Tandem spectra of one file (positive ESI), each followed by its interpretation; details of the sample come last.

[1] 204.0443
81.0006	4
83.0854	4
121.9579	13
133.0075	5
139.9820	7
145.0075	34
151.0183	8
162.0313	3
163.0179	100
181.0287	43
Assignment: Unknown. RT = 182 s

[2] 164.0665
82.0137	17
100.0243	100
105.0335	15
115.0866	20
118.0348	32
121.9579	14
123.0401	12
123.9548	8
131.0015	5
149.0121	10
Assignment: No annotation. RT = 184 s

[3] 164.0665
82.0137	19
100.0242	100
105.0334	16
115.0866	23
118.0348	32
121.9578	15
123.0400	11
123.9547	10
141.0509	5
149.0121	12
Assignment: Unassigned. RT = 190 s

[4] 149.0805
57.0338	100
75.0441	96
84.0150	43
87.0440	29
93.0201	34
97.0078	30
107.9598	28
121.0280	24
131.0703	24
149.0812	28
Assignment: Ion formula C6H13O4+; adduct and structure open. (p = 0.99). RT = 194 s.
Peak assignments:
149.0812 = C6H13O4+ (precursor)
131.0703 = C6H11O3+
87.0440 = C4H7O2+
75.0441 = C3H7O2+
57.0338 = C3H5O+

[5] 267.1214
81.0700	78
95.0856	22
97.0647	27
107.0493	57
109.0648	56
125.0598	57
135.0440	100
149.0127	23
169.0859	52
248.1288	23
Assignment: Unassigned. RT = 195 s

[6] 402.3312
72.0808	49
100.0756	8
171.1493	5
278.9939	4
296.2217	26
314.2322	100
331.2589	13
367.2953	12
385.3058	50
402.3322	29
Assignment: Likely formula C21H43N3O4 ([M+H]+, ion C21H44N3O4+). (p = 0.93). RT = 201 s.
Possible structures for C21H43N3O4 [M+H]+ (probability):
NCCCCNCCCNC(=O)CC(O)CCCCCCCCCCC(=O)O (in silico): 0.07
NCCCNCCCCNC(=O)CC(O)CCCCCCCCCCC(=O)O (in silico): 0.04
not listed: 0.89
Peak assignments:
402.3322 = C21H44N3O4+ (precursor)
385.3058 = C21H41N2O4+
367.2953 = C21H39N2O3+
331.2589 = C17H35N2O4+
314.2322 = C17H32NO4+
171.1493 = C9H19N2O+
100.0756 = C5H10NO+
72.0808 = C4H10N+

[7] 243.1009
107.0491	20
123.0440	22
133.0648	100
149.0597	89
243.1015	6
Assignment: [M+H]+ of C15H14O3. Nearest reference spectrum Equol, Oc1ccc(C2COc3cc(O)ccc3C2)cc1; the fit is partial, so an isomer is as likely. Belongs to Phenylpropanoids and polyketides > Isoflavonoids. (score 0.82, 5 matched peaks). RT = 203 s.
Peak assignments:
243.1015 = C15H15O3+ (precursor)
149.0597 = C9H9O2+
133.0648 = C9H9O+
123.0440 = C7H7O2+
107.0491 = C7H7O+

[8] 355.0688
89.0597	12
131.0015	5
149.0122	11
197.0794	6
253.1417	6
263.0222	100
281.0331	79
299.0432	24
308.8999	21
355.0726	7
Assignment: No annotation. RT = 203 s

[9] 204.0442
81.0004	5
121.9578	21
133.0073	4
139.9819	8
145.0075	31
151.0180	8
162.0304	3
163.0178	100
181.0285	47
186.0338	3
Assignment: Ion formula C14H6NO+; adduct and structure open. Possibly formed in the source. (p = 0.91). RT = 204 s

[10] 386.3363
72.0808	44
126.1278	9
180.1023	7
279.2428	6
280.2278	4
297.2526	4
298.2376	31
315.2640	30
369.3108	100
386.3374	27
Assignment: Likely formula C21H43N3O3 ([M+H]+, ion C21H44N3O3+). Likely class: Fatty Acyls. (p = 0.92). RT = 219 s.
Possible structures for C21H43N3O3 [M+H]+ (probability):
NCCCCNCCCCCNC(=O)CCCCCCCCCCC(=O)O (in silico): 0.16
not listed: 0.84
Peak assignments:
386.3374 = C21H44N3O3+ (precursor)
369.3108 = C21H41N2O3+
315.2640 = C17H35N2O3+
298.2376 = C17H32NO3+
180.1023 = C10H14NO2+
126.1278 = C8H16N+
72.0808 = C4H10N+

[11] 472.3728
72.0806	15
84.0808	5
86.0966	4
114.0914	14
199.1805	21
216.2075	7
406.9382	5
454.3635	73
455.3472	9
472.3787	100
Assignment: Unassigned. RT = 219 s

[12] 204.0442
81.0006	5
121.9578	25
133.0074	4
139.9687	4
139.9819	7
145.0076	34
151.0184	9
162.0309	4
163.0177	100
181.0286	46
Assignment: Unknown. RT = 220 s

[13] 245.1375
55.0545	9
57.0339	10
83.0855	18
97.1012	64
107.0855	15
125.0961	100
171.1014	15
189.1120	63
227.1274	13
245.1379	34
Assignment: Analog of Diethyl 2-methyl-3-oxosuccinate (CCOC(=O)C(=O)C(C)C(=O)OCC); mass difference +42.0470, +C3H6. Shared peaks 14, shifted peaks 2. Likely C12H20O5, observed as [M+H]+. The link is tentative. RT = 223 s.
Peak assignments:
245.1379 = C12H21O5+ (precursor)
189.1120 = C9H17O4+
171.1014 = C9H15O3+
125.0961 = C8H13O+
107.0855 = C8H11+
97.1012 = C7H13+
83.0855 = C6H11+
57.0339 = C3H5O+
55.0545 = C4H7+

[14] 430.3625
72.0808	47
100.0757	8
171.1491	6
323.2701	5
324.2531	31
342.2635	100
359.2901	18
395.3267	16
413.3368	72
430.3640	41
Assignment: Likely formula C23H47N3O4 ([M+H]+, ion C23H48N3O4+). (p = 0.95). RT = 223 s.
Peak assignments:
430.3640 = C23H48N3O4+ (precursor)
413.3368 = C23H45N2O4+
395.3267 = C23H43N2O3+
359.2901 = C19H39N2O4+
342.2635 = C19H36NO4+
171.1491 = C9H19N2O+
100.0757 = C5H10NO+
72.0808 = C4H10N+

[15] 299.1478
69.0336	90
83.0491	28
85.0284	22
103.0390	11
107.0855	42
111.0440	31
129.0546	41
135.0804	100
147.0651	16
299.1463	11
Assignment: Likely formula C15H22O6 ([M+H]+, ion C15H23O6+). (p = 0.98). RT = 226 s.
Possible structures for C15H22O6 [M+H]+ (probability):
Cc1ccc(C2OCC(O)C(C(O)C(O)CO)O2)cc1C: 0.14
Cc1ccc(C2OC(CO)C(O)C(C(O)CO)O2)cc1C: 0.11
Cc1ccc(C2OCC(O)C(C(O)C(O)CO)O2)c(C)c1: 0.05
not listed: 0.70
Peak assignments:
299.1463 = C15H23O6+ (precursor)
147.0651 = C6H11O4+
135.0804 = C9H11O+
129.0546 = C6H9O3+
111.0440 = C6H7O2+
107.0855 = C8H11+
103.0390 = C4H7O3+
85.0284 = C4H5O2+
83.0491 = C5H7O+
69.0336 = C4H5O+

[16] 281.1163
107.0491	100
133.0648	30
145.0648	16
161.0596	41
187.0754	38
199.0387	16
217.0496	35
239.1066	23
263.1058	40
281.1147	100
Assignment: Unassigned. RT = 228 s

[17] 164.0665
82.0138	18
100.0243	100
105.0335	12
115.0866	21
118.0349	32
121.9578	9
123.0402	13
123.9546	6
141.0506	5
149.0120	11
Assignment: No annotation. RT = 229 s

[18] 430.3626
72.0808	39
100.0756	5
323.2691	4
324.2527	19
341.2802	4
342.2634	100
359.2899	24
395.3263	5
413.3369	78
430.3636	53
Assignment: Likely formula C23H47N3O4 ([M+H]+, ion C23H48N3O4+). (p = 0.95). RT = 230 s.
Peak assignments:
430.3636 = C23H48N3O4+ (precursor)
413.3369 = C23H45N2O4+
395.3263 = C23H43N2O3+
359.2899 = C19H39N2O4+
342.2634 = C19H36NO4+
341.2802 = C19H37N2O3+
100.0756 = C5H10NO+
72.0808 = C4H10N+

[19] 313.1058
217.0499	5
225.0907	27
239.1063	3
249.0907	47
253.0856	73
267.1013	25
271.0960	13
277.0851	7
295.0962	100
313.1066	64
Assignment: Likely formula C18H16O5 ([M+H]+, ion C18H17O5+). (p = 0.89). RT = 231 s.
Peak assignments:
313.1066 = C18H17O5+ (precursor)
295.0962 = C18H15O4+
277.0851 = C18H13O3+
271.0960 = C16H15O4+
267.1013 = C17H15O3+
253.0856 = C16H13O3+
249.0907 = C17H13O2+
225.0907 = C15H13O2+
217.0499 = C12H9O4+

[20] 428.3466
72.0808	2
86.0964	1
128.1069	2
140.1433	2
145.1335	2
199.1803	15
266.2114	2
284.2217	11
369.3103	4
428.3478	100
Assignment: Best ion formula, uncertain: C23H46N3O4+. (p = 0.85). RT = 236 s.
Peak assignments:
428.3478 = C23H46N3O4+ (precursor)
369.3103 = C21H41N2O3+
284.2217 = C16H30NO3+
266.2114 = C16H28NO2+
199.1803 = C11H23N2O+
145.1335 = C7H17N2O+
140.1433 = C9H18N+
128.1069 = C7H14NO+
86.0964 = C5H12N+
72.0808 = C4H10N+

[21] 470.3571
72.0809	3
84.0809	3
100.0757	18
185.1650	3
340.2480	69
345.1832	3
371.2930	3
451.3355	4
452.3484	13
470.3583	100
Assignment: Best ion formula, uncertain: C25H48N3O5+. This ion alone may not settle the call. (p = 0.58). RT = 240 s.
Peak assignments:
470.3583 = C25H48N3O5+ (precursor)
452.3484 = C25H46N3O4+
340.2480 = C19H34NO4+
185.1650 = C10H21N2O+
100.0757 = C5H10NO+
84.0809 = C5H10N+
72.0809 = C4H10N+

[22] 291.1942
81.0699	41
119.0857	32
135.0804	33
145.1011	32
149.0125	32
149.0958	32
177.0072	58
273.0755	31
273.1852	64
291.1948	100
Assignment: Ion formula C18H27O3+; adduct and structure open. (p = 1.00). RT = 243 s.
Peak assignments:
291.1948 = C18H27O3+ (precursor)
273.1852 = C18H25O2+
149.0958 = C10H13O+
145.1011 = C11H13+
135.0804 = C9H11O+
119.0857 = C9H11+
81.0699 = C6H9+

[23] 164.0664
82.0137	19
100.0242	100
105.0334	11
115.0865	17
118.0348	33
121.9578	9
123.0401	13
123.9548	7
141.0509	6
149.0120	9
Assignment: No confident match or formula. RT = 243 s

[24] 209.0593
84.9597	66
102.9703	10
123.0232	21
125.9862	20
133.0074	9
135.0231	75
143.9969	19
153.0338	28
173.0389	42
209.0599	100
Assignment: Ion formula C14H9O2+; adduct and structure open. Possibly formed in the source. (p = 0.91). RT = 245 s

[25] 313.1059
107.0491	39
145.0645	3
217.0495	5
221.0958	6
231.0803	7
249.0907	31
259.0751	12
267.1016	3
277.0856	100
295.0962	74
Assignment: Ion formula C18H17O5+; adduct and structure open. (p = 1.00). RT = 246 s.
Peak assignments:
295.0962 = C18H15O4+
277.0856 = C18H13O3+
259.0751 = C18H11O2+
249.0907 = C17H13O2+
231.0803 = C17H11O+
221.0958 = C16H13O+
217.0495 = C12H9O4+
107.0491 = C7H7O+

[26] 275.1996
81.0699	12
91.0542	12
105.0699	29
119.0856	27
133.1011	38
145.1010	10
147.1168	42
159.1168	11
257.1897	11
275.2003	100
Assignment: Ion formula C18H27O2+; adduct and structure open. Likely class: Fatty Acyls. (p = 1.00). RT = 248 s.
Peak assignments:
275.2003 = C18H27O2+ (precursor)
257.1897 = C18H25O+
159.1168 = C12H15+
147.1168 = C11H15+
145.1010 = C11H13+
133.1011 = C10H13+
119.0856 = C9H11+
105.0699 = C8H9+
91.0542 = C7H7+
81.0699 = C6H9+

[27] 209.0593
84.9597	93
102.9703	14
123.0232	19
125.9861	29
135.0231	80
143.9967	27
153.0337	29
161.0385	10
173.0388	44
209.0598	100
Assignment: No annotation. RT = 252 s

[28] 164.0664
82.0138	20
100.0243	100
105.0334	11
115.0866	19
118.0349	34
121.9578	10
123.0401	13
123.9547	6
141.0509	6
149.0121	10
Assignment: Not annotated. RT = 252 s

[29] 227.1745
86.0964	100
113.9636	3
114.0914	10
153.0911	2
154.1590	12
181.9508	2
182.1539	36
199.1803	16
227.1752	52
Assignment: Ion formula C12H23N2O2+; adduct and structure open. Likely class: Carboxylic acids and derivatives. (p = 1.00). RT = 255 s.
Peak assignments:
227.1752 = C12H23N2O2+ (precursor)
199.1803 = C11H23N2O+
182.1539 = C11H20NO+
154.1590 = C10H20N+
114.0914 = C6H12NO+
86.0964 = C5H12N+

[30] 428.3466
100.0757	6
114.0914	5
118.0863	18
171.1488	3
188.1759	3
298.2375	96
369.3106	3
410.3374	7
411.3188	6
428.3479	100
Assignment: Best ion formula, uncertain: C23H46N3O4+. (p = 0.82). RT = 256 s.
Possible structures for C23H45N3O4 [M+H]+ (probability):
CC(=O)NCCCCNCCCNC(=O)CCCCCCCCCCCCC(=O)O (in silico): 0.18
not listed: 0.82
Peak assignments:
428.3479 = C23H46N3O4+ (precursor)
410.3374 = C23H44N3O3+
298.2375 = C17H32NO3+
118.0863 = C5H12NO2+
114.0914 = C6H12NO+
100.0757 = C5H10NO+

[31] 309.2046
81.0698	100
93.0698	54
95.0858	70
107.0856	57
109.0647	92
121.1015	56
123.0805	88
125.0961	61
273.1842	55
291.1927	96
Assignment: Ion formula C18H29O4+; adduct and structure open. (p = 1.00). RT = 258 s.
Peak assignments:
273.1842 = C18H25O2+
125.0961 = C8H13O+
123.0805 = C8H11O+
121.1015 = C9H13+
109.0647 = C7H9O+
107.0856 = C8H11+
95.0858 = C7H11+
93.0698 = C7H9+
81.0698 = C6H9+

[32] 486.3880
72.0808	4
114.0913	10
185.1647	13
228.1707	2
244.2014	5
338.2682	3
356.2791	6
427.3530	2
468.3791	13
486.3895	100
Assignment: Likely formula C26H51N3O5 ([M+H]+, ion C26H52N3O5+). (p = 0.86). RT = 262 s.
Peak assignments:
486.3895 = C26H52N3O5+ (precursor)
468.3791 = C26H50N3O4+
427.3530 = C24H47N2O4+
356.2791 = C20H38NO4+
338.2682 = C20H36NO3+
244.2014 = C12H26N3O2+
228.1707 = C11H22N3O2+
185.1647 = C10H21N2O+
114.0913 = C6H12NO+
72.0808 = C4H10N+

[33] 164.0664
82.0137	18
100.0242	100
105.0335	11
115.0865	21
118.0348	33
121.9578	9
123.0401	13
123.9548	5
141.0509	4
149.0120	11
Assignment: No annotation. RT = 264 s

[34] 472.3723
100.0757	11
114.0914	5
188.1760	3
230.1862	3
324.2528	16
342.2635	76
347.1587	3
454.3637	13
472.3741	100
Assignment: Likely formula C25H49N3O5 ([M+H]+, ion C25H50N3O5+). Likely class: Fatty Acyls. (p = 0.72). RT = 266 s.
Peak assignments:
472.3741 = C25H50N3O5+ (precursor)
454.3637 = C25H48N3O4+
342.2635 = C19H36NO4+
324.2528 = C19H34NO3+
114.0914 = C6H12NO+
100.0757 = C5H10NO+

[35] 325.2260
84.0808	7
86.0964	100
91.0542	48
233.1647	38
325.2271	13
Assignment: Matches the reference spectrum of Denatonium. Formula C21H29N2O, ion [M]+, structure CC[N+](CC)(CC(=O)Nc1c(C)cccc1C)Cc1ccccc1. Compound class: Organic acids and derivatives > Carboxylic acids and derivatives. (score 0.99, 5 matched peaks). RT = 269 s.
Peak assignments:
325.2271 = C21H29N2O+ (precursor)
233.1647 = C14H21N2O+
91.0542 = C7H7+ benzyl/tropylium
86.0964 = C5H12N+
84.0808 = C5H10N+

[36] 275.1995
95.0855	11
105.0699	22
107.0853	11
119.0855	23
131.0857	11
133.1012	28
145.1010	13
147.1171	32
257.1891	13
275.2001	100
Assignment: Ion formula C18H27O2+; adduct and structure open. (p = 1.00). RT = 269 s.
Peak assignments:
275.2001 = C18H27O2+ (precursor)
257.1891 = C18H25O+
147.1171 = C11H15+
145.1010 = C11H13+
133.1012 = C10H13+
131.0857 = C10H11+
119.0855 = C9H11+
107.0853 = C8H11+
105.0699 = C8H9+
95.0855 = C7H11+

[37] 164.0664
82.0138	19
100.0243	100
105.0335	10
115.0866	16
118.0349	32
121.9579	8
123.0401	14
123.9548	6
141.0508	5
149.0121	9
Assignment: Unassigned. RT = 270 s

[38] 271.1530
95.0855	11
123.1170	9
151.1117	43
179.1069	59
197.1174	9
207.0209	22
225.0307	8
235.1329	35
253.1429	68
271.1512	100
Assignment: Unknown. RT = 273 s

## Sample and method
Organism or sample type: Loxodonta africana
MS platform: Q Exactive
Method: LC-MS/MS, Q Exactive, DDA
Material: feces
Extract: 50% methanol
Dataset: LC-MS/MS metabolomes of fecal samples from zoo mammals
